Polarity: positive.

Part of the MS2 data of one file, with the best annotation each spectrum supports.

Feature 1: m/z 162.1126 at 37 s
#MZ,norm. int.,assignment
127.039,2,
130.050,3,
138.055,57,
139.058,4,
145.050,2,
146.081,100,C6H12NO3+ loss of CH4
147.077,2,
147.085,6,
148.061,6,
162.113,4,precursor
Result: The ion is C7H16NO3+. Estimated probability 0.99.

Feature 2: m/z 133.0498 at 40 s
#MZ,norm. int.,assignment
69.035,90,C4H5O+ loss of CH2O2 + H2O
71.014,16,C3H3O2+ loss of C2H6O2
73.029,28,C3H5O2+ loss of C2H4O2
89.024,10,C3H5O3+ loss of C2H4O
96.858,3,
96.864,10,
97.029,100,C5H5O2+ loss of 2 H2O
115.040,3,
133.050,4,precursor
Result: The ion is C5H9O4+. Estimated probability 1.00.

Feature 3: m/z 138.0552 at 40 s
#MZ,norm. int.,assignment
92.050,4,C6H6N+ loss of CH2O2
92.059,1,
94.066,9,C6H8N+ loss of CO2
96.045,1,C5H6NO+ loss of C2H2O
96.862,1,
110.061,6,C6H8NO+ loss of CO
138.056,100,precursor
Result: The ion is C7H8NO2+. Estimated probability 1.00.

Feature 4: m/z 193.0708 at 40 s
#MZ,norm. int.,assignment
69.035,57,C4H5O+ loss of C3H8O5
83.050,45,C5H7O+ loss of C2H6O5
85.029,15,C4H5O2+ loss of C3H8O4
93.034,13,C6H5O+ loss of CH8O5
95.050,76,C6H7O+ loss of CH6O5
111.045,100,C6H7O2+ loss of CH6O4
129.055,81,C6H9O3+ loss of CH2O2 + H2O
139.040,38,C7H7O3+ loss of 3 H2O
147.066,18,C6H11O4+ loss of CH2O2
157.050,14,C7H9O4+ loss of 2 H2O
Result: Quinic acid, C7H12O6, [M+H]+, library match (level 2). SMILES O=C(O)C1(O)CC(O)C(O)C(O)C1

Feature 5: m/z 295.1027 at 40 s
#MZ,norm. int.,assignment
69.035,15,C4H5O+
71.014,3,
73.029,5,C3H5O2+
85.029,6,C4H5O2+
89.024,5,C3H5O3+
97.029,73,C5H5O2+ loss of C6H14O7
115.040,9,C5H7O3+ loss of C6H12O6
133.050,100,C5H9O4+ loss of C6H10O5
Result: The ion is C11H19O9+. Estimated probability 1.00.
Possible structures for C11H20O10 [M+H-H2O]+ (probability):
- Vicianose, OC1COC(OCC2OC(O)C(O)C(O)C2O)C(O)C1O 0.15
- O=CC(O)C(O)C(O)COC1OC(CO)C(O)C(O)C1O 0.03
- other 0.82

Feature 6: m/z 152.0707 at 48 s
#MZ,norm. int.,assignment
79.055,3,
95.050,5,C6H7O+ loss of C2H3NO
106.066,25,C7H8N+ loss of CH2O2
107.050,6,C7H7O+ loss of CH3NO
123.045,100,C7H7O2+ loss of CH3N
134.061,100,C8H8NO+ loss of H2O
135.045,6,C8H7O2+ loss of NH3
152.071,47,precursor
Result: The ion is C8H10NO2+. Estimated probability 1.00.

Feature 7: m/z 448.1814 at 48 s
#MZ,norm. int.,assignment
91.055,3,
119.050,3,
137.060,100,C8H9O2+
154.087,67,C8H12NO2+
Result: The ion is C19H30NO11+. Estimated probability 0.98.

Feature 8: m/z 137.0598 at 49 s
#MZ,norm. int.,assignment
65.040,3,
81.071,2,
91.055,100,C7H7+ loss of CH2O2
109.066,4,C7H9O+ loss of CO
119.050,50,C8H7O+ loss of H2O
137.060,51,precursor
Result: The ion is C8H9O2+. Estimated probability 1.00.

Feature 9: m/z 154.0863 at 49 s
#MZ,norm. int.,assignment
91.055,11,C7H7+ loss of CH5NO2
119.050,10,C8H7O+ loss of H2O + NH3
137.060,100,C8H9O2+ loss of NH3
Result: The ion is C8H12NO2+. Estimated probability 1.00.

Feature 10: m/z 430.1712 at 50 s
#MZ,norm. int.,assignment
91.055,4,
119.050,2,
137.060,100,C8H9O2+
154.087,63,C8H12NO2+
Result: The ion is C19H28NO10+. Estimated probability 0.94.

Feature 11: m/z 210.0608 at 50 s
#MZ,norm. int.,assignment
96.863,8,
111.008,8,C5H3O3+ loss of CH9NO4
129.019,100,C5H5O4+ loss of CH7NO3
129.056,5,
139.003,31,
147.029,40,C5H7O5+ loss of CH5NO2
157.014,32,C6H5O5+ loss of 2 H2O + NH3
162.971,6,
164.071,28,
175.024,23,C6H7O6+ loss of H2O + NH3
Result: Putatively Citric acid (C6H8O7, [M+NH4]+): O=C(O)CC(O)(CC(=O)O)C(=O)O

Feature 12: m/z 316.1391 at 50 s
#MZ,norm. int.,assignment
91.055,7,C7H7+
101.061,6,C5H9O2+
119.050,6,C8H7O+ loss of C6H15NO6
137.060,83,C8H9O2+ loss of C6H13NO5
154.087,7,C8H12NO2+ loss of C6H10O5
166.087,7,C9H12NO2+ loss of C5H10O5
178.087,9,C10H12NO2+ loss of C4H10O5
280.119,7,C14H18NO5+ loss of 2 H2O
298.129,100,C14H20NO6+ loss of H2O
316.140,42,precursor
Result: Ion C14H22NO7+, likely [M+H]+ of C14H21NO7; structure open. Estimated probability 0.78.
Possible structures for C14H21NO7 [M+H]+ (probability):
- Oc1ccc(CCNCC2(O)OCC(O)C(O)C2O)cc1O 0.18
- O=CC(NCCc1ccc(O)c(O)c1)C(O)C(O)C(O)CO (in silico) 0.06
- other 0.76

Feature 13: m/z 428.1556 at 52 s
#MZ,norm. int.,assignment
69.035,5,C4H5O+
97.029,14,C5H5O2+
115.040,55,C5H7O3+
123.045,100,C7H7O2+
152.071,43,C8H10NO2+
277.092,3,
Result: Best ion formula, uncertain: C19H26NO10+. Estimated probability 0.71.

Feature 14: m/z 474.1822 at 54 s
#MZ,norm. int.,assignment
69.035,4,
85.029,7,C4H5O2+
97.029,9,C5H5O2+
109.029,3,
115.040,100,C5H7O3+
127.040,6,C6H7O3+
133.050,13,C5H9O4+
145.050,4,
259.082,17,C11H15O7+
277.093,31,C11H17O8+ loss of C6H15NO6
Result: Ion C17H32NO14+, likely [M+NH4]+ of C17H28O14; structure open. Class: Saccharolipids. Estimated probability 0.99.
Possible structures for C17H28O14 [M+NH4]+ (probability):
- O=C(O)CCCC(=O)OCC1OC(OC2(CO)OC(CO)C(O)C2O)C(O)C(O)C1O 0.16
- other 0.84

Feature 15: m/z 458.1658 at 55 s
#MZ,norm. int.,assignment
96.864,3,
115.040,4,
119.050,9,C8H7O+
123.045,13,C7H7O2+
136.076,57,C8H10NO+
147.044,9,C9H7O2+
165.055,54,C9H9O3+
182.082,100,C9H12NO3+
Result: The ion is C20H28NO11+. Estimated probability 0.99.

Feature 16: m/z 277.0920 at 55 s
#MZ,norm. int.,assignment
69.035,29,C4H5O+
85.029,5,C4H5O2+ loss of C7H12O6
97.029,55,C5H5O2+ loss of C6H12O6
115.040,100,C5H7O3+ loss of C6H10O5
Result: Ion C11H17O8+, likely [M+H]+ of C11H16O8; structure open. Estimated probability 0.99.
Possible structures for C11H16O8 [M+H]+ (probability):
- Ranunculin, O=C1C=CC(COC2OC(CO)C(O)C(O)C2O)O1 0.44
- Siphonoside, O=C1C=C(COC2OC(CO)C(O)C(O)C2O)CO1 0.06
- O=C1C=CC(OC2OC(CO)C(O)C(O)C2O)CO1 0.06
- CC1=CC(OC2OC(CO)C(O)C(O)C2O)OC1=O (in silico) 0.05
- other 0.39

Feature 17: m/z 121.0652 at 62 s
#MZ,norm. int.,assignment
53.040,2,
55.019,2,
77.040,6,C6H5+ loss of C2H4O
91.055,51,C7H7+ loss of CH2O
93.071,59,C7H9+ loss of CO
95.050,20,C6H7O+ loss of C2H2
96.861,1,
103.055,63,C8H7+ loss of H2O
105.046,3,
121.065,100,precursor
Result: The ion is C8H9O+. Estimated probability 1.00.

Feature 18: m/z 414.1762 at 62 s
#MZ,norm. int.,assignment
121.066,100,C8H9O+
138.092,52,C8H12NO+
Result: The ion is C19H28NO9+. Estimated probability 0.91.

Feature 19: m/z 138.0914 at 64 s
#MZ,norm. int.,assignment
91.055,9,C7H7+ loss of CH5NO
92.059,36,
93.071,7,C7H9+ loss of CH3NO
94.066,11,
96.859,4,
96.865,4,
103.055,3,
110.061,7,C6H8NO+ loss of C2H4
120.053,18,
121.066,100,C8H9O+ loss of NH3
Result: The ion is C8H12NO+. Class: Benzene and substituted derivatives. Estimated probability 1.00.

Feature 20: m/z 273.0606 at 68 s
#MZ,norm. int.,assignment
97.029,5,C5H5O2+ loss of C6H8O6
109.029,100,C6H5O2+ loss of C5H8O6
149.060,17,C9H9O2+ loss of C2H4O6
167.034,9,C8H7O4+ loss of C3H6O4
191.035,6,C10H7O4+ loss of CH6O4
195.030,8,C9H7O5+ loss of C2H6O3
209.045,15,C10H9O5+ loss of CH2O2 + H2O
227.056,12,C10H11O6+ loss of CH2O2
255.051,12,C11H11O7+ loss of H2O
273.062,6,precursor
Result: The ion is C11H13O8+. Estimated probability 0.95.

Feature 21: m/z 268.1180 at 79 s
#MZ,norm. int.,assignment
74.025,3,
86.061,3,
91.055,9,C7H7+ loss of C6H11NO5
119.050,8,C8H7O+ loss of C5H11NO4
132.066,8,C5H10NO3+ loss of C8H8O2
136.062,33,
137.060,86,C8H9O2+ loss of C5H9NO3
164.071,100,C9H10NO2+ loss of C4H8O3
210.077,48,C10H12NO4+ loss of C3H6O
268.120,22,precursor
Result: The ion is C13H18NO5+. Class: Carboxylic acids and derivatives. Estimated probability 0.99.

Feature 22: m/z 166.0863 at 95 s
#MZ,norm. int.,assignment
103.055,4,C8H7+ loss of CH5NO2
120.082,100,C8H10N+ loss of CH2O2
131.050,3,C9H7O+ loss of H2O + NH3
166.087,8,precursor
Result: [M+H]+ of Phenylalanine (C9H11NO2); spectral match. NC(Cc1ccccc1)C(=O)O. Compound class: Organic acids and derivatives > Carboxylic acids and derivatives.

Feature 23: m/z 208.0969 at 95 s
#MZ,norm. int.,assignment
96.860,1,
137.060,5,C8H9O2+ loss of C3H5NO
144.081,2,C10H10N+ loss of CH2O2 + H2O
145.065,1,
162.979,1,
163.076,1,C10H11O2+ loss of CH3NO
172.076,1,
179.071,1,
190.087,28,C11H12NO2+ loss of H2O
208.098,100,precursor
Result: The ion is C11H14NO3+. Estimated probability 0.99.

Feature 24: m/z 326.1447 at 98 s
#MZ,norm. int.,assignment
69.035,3,
85.029,6,C4H5O2+
87.045,2,
97.029,5,C5H5O2+
115.040,100,C5H7O3+
147.066,35,C6H11O4+ loss of C6H13NO5
Result: The ion is C12H24NO9+. Estimated probability 0.99.

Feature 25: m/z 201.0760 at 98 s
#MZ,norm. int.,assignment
55.019,18,C3H3O+ loss of C6H10O4
97.066,17,C6H9O+ loss of C3H4O4
101.024,13,C4H5O3+ loss of C5H8O2
107.050,11,C7H7O+ loss of C2H6O4
111.045,31,C6H7O2+ loss of C3H6O3
113.024,100,C5H5O3+ loss of C4H8O2
123.045,17,C7H7O2+ loss of C2H6O3
125.060,16,C7H9O2+ loss of C2H4O3
153.055,51,C8H9O3+ loss of CH4O2
171.066,66,C8H11O4+ loss of CH2O
Result: Ion C9H13O5+, likely [M+H]+ of C9H12O5; structure open. Estimated probability 0.70.
Possible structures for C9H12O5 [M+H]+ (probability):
- 4-[(5S)-5-methyl-4-oxooxolan-3-yl]-4-oxobutanoic acid, CC1OCC(C(=O)CCC(=O)O)C1=O 0.06
- CC(=O)CC1OCOC2CC(=O)OC12 0.05
- 4-oxo-4-(4-oxooxan-3-yl)butanoic acid, O=C(O)CCC(=O)C1COCCC1=O 0.03
- other 0.86

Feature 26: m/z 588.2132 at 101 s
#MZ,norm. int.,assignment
69.035,5,C4H5O+
85.029,6,C4H5O2+
87.045,3,
97.029,10,C5H5O2+
115.040,100,C5H7O3+
127.040,7,C6H7O3+
133.050,13,C5H9O4+
259.082,15,C11H15O7+
277.093,21,C11H17O8+
409.137,3,
Result: The ion is C22H38NO17+. Class: Saccharolipids. Estimated probability 0.96.

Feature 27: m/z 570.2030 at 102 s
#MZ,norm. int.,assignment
69.035,5,C4H5O+
85.029,5,C4H5O2+
97.029,9,C5H5O2+
115.040,100,C5H7O3+
127.040,6,C6H7O3+
133.050,10,C5H9O4+
145.050,3,
259.082,17,C11H15O7+
277.093,24,C11H17O8+
391.125,3,
Result: The ion is C22H36NO16+. Estimated probability 0.91.

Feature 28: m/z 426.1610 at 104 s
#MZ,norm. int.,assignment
69.035,4,C4H5O+
85.029,3,
97.029,9,C5H5O2+
115.040,100,C5H7O3+
127.039,6,C6H7O3+
133.050,10,C5H9O4+
137.060,7,C8H9O2+
154.087,4,C8H12NO2+
259.082,13,C11H15O7+ loss of C5H13NO5
277.092,9,C11H17O8+ loss of C5H11NO4
Result: The ion is C16H28NO12+. Estimated probability 0.97.

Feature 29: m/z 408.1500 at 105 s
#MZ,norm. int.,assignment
69.035,4,C4H5O+
85.029,4,
87.045,2,
97.029,21,C5H5O2+
115.040,100,C5H7O3+
127.040,5,C6H7O3+
133.050,12,C5H9O4+
229.072,16,C10H13O6+ loss of C6H13NO5
259.082,11,C11H15O7+ loss of C5H11NO4
277.093,13,C11H17O8+ loss of C5H9NO3
Result: Ion C16H26NO11+, likely [M+NH4]+ of C16H22O11; structure open. Estimated probability 0.84.

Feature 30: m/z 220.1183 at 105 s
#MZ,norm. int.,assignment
72.046,10,C3H6NO+ loss of C6H12O4
85.066,8,C5H9O+ loss of C4H9NO4
90.056,100,C3H8NO2+ loss of C6H10O3
98.025,10,C4H4NO2+ loss of C5H14O3
103.076,6,C5H11O2+ (*C(O)C(C)(C)CO)
116.035,15,C4H6NO3+ (*C(=O)NCCC(=O)O)
124.076,14,C7H10NO+ loss of C2H8O4
184.098,26,C9H14NO3+ loss of 2 H2O
202.108,38,C9H16NO4+ loss of H2O
220.119,35,precursor
Result: Neutral formula C9H17NO5 ([M+H]+); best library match pantothenic acid, SMILES CC(C)(CO)C(O)C(=O)NCCC(=O)O. (Organic oxygen compounds / Organooxygen compounds)

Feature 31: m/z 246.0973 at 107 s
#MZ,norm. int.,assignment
69.035,4,
96.861,4,
97.029,67,C5H5O2+ loss of C5H11NO4
115.040,100,C5H7O3+ loss of C5H9NO3
133.050,10,C5H9O4+ loss of C5H7NO2
162.980,2,
229.072,13,C10H13O6+ loss of NH3
Result: The ion is C10H16NO6+. Estimated probability 0.98.

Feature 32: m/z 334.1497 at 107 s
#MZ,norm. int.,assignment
85.029,15,C4H5O2+
91.055,3,
97.029,4,
127.040,3,C6H7O3+
137.060,100,C8H9O2+ loss of C6H15NO6
145.050,5,C6H9O4+ loss of C8H15NO4
155.071,7,C8H11O3+ loss of C6H13NO5
180.087,7,C6H14NO5+ loss of C8H10O3
263.092,3,C14H15O5+ loss of H9NO3
334.151,3,precursor
Result: [M+NH4]+ of 2-Hydroxy-4-(2-hydroxyethyl)phenyl-beta-D-glucopyranoside (C14H20O8); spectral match. O(c1ccc(CCO)cc1O)C1OC(CO)C(O)C(O)C1O Isomers are not excluded.

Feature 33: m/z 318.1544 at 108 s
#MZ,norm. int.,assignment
85.029,100,C4H5O2+
97.029,24,C5H5O2+
121.065,96,C8H9O+ loss of C6H15NO6
127.040,29,C6H7O3+ loss of C8H17NO4
145.050,44,C6H9O4+ loss of C8H15NO3
180.087,26,C6H14NO5+ loss of C8H10O2
187.076,31,C12H11O2+ loss of C2H13NO5
205.087,24,C12H13O3+ loss of C2H11NO4
247.098,16,C14H15O4+ loss of H9NO3
318.155,15,precursor
Result: The ion is C14H24NO7+. Class: Organooxygen compounds. Estimated probability 1.00.

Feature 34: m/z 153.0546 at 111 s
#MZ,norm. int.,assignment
67.055,12,C5H7+ loss of C3H2O3
79.055,6,C6H7+ loss of C2H2O3
95.050,61,C6H7O+ loss of C2H2O2
107.050,18,C7H7O+ loss of CH2O2
109.029,7,C6H5O2+ loss of C2H4O
123.045,100,C7H7O2+ loss of CH2O
130.017,3,
135.045,35,C8H7O2+ loss of H2O
153.055,20,precursor
Result: The ion is C8H9O3+. Estimated probability 0.99.

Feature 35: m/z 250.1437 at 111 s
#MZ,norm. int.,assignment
177.079,6,
206.118,100,C12H16NO2+ loss of C2H4O
250.144,33,precursor
Result: The ion is C14H20NO3+. Estimated probability 0.99.

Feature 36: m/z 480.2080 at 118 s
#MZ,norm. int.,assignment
57.035,11,
69.035,27,C4H5O+
71.050,57,C4H7O+
85.029,100,C4H5O2+
129.055,47,C6H9O3+
137.060,16,C8H9O2+
147.066,16,C6H11O4+
179.071,26,C10H11O3+
247.097,24,C14H15O4+
265.108,18,
Result: [M+NH4]+ of C20H30O12. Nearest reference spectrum Verbasoside, CC1OC(OC2C(O)C(CO)OC(OCCc3ccc(O)c(O)c3)C2O)C(O)C(O)C1O; the fit is partial, so an isomer is as likely. (Organic oxygen compounds > Organooxygen compounds)

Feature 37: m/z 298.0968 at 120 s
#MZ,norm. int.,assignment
61.012,3,C2H5S+
136.062,100,C5H6N5+ protonated adenine
298.098,10,precursor
Result: Level 2: 5'-methylthioadenosine | C11H15N5O3S | [M+H]+ | c12ncn(C3OC(CSC)C(O)C3O)c1ncnc2N Isomers are not excluded.

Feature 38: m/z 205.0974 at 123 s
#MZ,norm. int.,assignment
118.066,10,C8H8N+ loss of C3H5NO2
132.081,4,C9H10N+ loss of C2H3NO2
144.081,13,C10H10N+ loss of CH3NO2
146.061,74,C9H8NO+ loss of C2H5NO
159.092,8,C10H11N2+ loss of CH2O2
170.061,4,C11H8NO+ loss of H2O + NH3
188.071,100,C11H10NO2+ loss of NH3
Result: Neutral formula C11H12N2O2 ([M+H]+); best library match Tryptophan, SMILES NC(Cc1c[nH]c2ccccc12)C(=O)O. The isomer O=C(O)CNCc1c[nH]c2ccccc12 fits about as well.
